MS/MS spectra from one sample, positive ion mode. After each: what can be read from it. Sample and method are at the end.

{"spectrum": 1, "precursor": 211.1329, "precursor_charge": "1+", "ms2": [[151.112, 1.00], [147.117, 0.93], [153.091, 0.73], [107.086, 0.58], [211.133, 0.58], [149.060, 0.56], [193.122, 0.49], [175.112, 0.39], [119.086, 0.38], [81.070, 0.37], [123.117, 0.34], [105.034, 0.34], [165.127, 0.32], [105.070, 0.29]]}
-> Ion C12H19O3+, likely [M+H]+ of C12H18O3; structure open. RT = 7.0 min.
Annotated peaks: 211.133 C12H19O3+ (precursor) | 193.122 C12H17O2+ (loss of H2O) | 175.112 C12H15O+ (loss of 2 H2O) | 165.127 C11H17O+ (loss of CH2O2) | 153.091 C9H13O2+ (loss of C3H6O) | 151.112 C10H15O+ (loss of C2H4O2) | 149.060 C9H9O2+ (loss of C3H10O) | 147.117 C11H15+ (loss of CH2O2 + H2O) | 123.117 C9H15+ (loss of C3H4O3) | 119.086 C9H11+ (loss of C3H8O3) | 107.086 C8H11+ | 105.070 C8H9+ | 105.034 C7H5O+ | 81.070 C6H9+

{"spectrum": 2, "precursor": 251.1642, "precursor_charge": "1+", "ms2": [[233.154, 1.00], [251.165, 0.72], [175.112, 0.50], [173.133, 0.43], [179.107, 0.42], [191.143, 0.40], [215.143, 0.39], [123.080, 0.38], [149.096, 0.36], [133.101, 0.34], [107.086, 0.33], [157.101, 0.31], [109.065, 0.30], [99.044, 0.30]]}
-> The ion is C15H23O3+. RT = 7.0 min.
Annotated peaks: 251.165 C15H23O3+ (precursor) | 233.154 C15H21O2+ (loss of H2O) | 215.143 C15H19O+ (loss of 2 H2O) | 191.143 C13H19O+ (loss of C2H4O2) | 179.107 C11H15O2+ (loss of C4H8O) | 175.112 C12H15O+ (loss of C3H8O2) | 173.133 C13H17+ (loss of C2H6O3) | 157.101 C12H13+ (loss of C3H10O3) | 149.096 C10H13O+ | 133.101 C10H13+ | 123.080 C8H11O+ | 109.065 C7H9O+ | 107.086 C8H11+ | 99.044 C5H7O2+

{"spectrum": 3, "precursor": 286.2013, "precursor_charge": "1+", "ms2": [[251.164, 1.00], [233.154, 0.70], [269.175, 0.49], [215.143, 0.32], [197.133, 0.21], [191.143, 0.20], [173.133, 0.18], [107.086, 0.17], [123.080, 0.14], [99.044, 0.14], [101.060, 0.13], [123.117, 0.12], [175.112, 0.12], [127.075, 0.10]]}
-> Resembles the [M+NH4]+ spectrum of Isolactarorufin (CC1(C)CC2C(C1)C(C)(O)C13CC1(COC3=O)C2O, m/z 284.1856); the precursor differs by +H2. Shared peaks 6, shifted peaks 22. That gives C15H24O4 ([M+NH4]+). The link is tentative. RT = 7.1 min.
Annotated peaks: 269.175 C15H25O4+ (loss of NH3) | 251.164 C15H23O3+ (loss of H2O + NH3) | 233.154 C15H21O2+ (loss of 2 H2O + NH3) | 215.143 C15H19O+ (loss of H9NO3) | 191.143 C13H19O+ (loss of C2H9NO3) | 175.112 C12H15O+ | 173.133 C13H17+ | 123.117 C9H15+ | 123.080 C8H11O+ | 107.086 C8H11+

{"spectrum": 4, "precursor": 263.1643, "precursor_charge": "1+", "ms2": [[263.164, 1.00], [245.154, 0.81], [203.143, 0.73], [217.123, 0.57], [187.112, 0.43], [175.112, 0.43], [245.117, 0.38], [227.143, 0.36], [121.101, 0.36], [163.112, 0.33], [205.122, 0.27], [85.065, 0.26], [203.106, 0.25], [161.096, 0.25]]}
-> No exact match. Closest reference: Dihydroartemisinin, CC1CCC2C(C)C(O)OC3OC4(C)CCC1C32OO4 ([M+H-2H2O]+ 249.1485), shifted by +14.0157 (+CH2). (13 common, 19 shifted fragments) Ion formula C16H23O3+. The link is tentative. RT = 7.1 min.
Annotated peaks: 263.164 C16H23O3+ (precursor) | 245.154 C16H21O2+ (loss of H2O) | 227.143 C16H19O+ (loss of 2 H2O) | 205.122 C13H17O2+ (loss of C3H6O) | 203.143 C14H19O+ (loss of C2H4O2) | 187.112 C13H15O+ (loss of C3H8O2) | 175.112 C12H15O+ (loss of C4H8O2) | 163.112 C11H15O+ | 161.096 C11H13O+ | 121.101 C9H13+ | 85.065 C5H9O+

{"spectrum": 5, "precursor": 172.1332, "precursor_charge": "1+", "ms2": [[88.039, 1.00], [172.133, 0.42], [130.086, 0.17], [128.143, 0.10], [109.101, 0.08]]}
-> Ion C9H18NO2+, likely [M+H]+ of C9H17NO2; structure open. RT = 7.1 min.
Annotated peaks: 172.133 C9H18NO2+ (precursor) | 130.086 C6H12NO2+ (loss of C3H6) | 128.143 C8H18N+ (loss of CO2) | 109.101 C8H13+ (loss of CH5NO2) | 88.039 C3H6NO2+ (loss of C6H12)

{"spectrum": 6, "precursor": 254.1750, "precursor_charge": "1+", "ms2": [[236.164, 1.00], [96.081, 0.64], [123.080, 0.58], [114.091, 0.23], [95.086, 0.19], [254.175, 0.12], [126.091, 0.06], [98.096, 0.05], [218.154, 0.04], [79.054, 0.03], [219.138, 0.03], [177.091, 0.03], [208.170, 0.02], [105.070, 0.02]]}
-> The ion is C14H24NO3+. RT = 7.1 min.
Annotated peaks: 254.175 C14H24NO3+ (precursor) | 236.164 C14H22NO2+ (loss of H2O) | 126.091 C7H12NO+ | 123.080 C8H11O+ | 114.091 C6H12NO+ | 98.096 C6H12N+ | 96.081 C6H10N+ | 95.086 C7H11+

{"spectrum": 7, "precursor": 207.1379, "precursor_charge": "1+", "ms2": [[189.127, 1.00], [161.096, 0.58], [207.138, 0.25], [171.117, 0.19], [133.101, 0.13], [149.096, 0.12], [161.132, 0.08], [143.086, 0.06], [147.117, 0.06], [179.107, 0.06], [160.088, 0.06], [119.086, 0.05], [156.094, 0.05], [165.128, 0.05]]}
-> The ion is C13H19O2+. RT = 7.2 min.
Annotated peaks: 207.138 C13H19O2+ (precursor) | 189.127 C13H17O+ (loss of H2O) | 179.107 C11H15O2+ (loss of C2H4) | 171.117 C13H15+ (loss of 2 H2O) | 165.128 C11H17O+ (loss of C2H2O) | 161.132 C12H17+ (loss of CH2O2) | 161.096 C11H13O+ (loss of C2H6O) | 149.096 C10H13O+ (loss of C3H6O) | 147.117 C11H15+ (loss of C2H4O2) | 143.086 C11H11+ (loss of C2H8O2) | 133.101 C10H13+ (loss of C3H6O2) | 119.086 C9H11+ (loss of C4H8O2)

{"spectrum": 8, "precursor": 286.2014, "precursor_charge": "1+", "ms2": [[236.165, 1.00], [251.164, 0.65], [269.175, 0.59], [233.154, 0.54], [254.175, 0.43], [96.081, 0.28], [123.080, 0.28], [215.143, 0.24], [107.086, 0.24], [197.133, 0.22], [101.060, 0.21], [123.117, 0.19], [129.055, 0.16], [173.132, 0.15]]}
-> The ion is C15H28NO4+. RT = 7.2 min.
Annotated peaks: 269.175 C15H25O4+ (loss of NH3) | 254.175 C14H24NO3+ (loss of CH4O) | 251.164 C15H23O3+ (loss of H2O + NH3) | 236.165 C14H22NO2+ (loss of CH6O2) | 233.154 C15H21O2+ (loss of 2 H2O + NH3) | 215.143 C15H19O+ (loss of H9NO3) | 197.133 C15H17+ (loss of H11NO4) | 173.132 C13H17+ | 129.055 C6H9O3+ | 123.117 C9H15+ | 123.080 C8H11O+ | 107.086 C8H11+ | 101.060 C5H9O2+

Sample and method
Source given for the study: environmental samples
Mass spectrometer: Q Exactive
Study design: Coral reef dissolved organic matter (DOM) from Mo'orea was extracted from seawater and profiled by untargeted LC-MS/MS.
Setting: coral reef, Mo'orea
Material: seawater DOM (PPL extract)
Method: Q Exactive LC-MS/MS, PPL extract
Study: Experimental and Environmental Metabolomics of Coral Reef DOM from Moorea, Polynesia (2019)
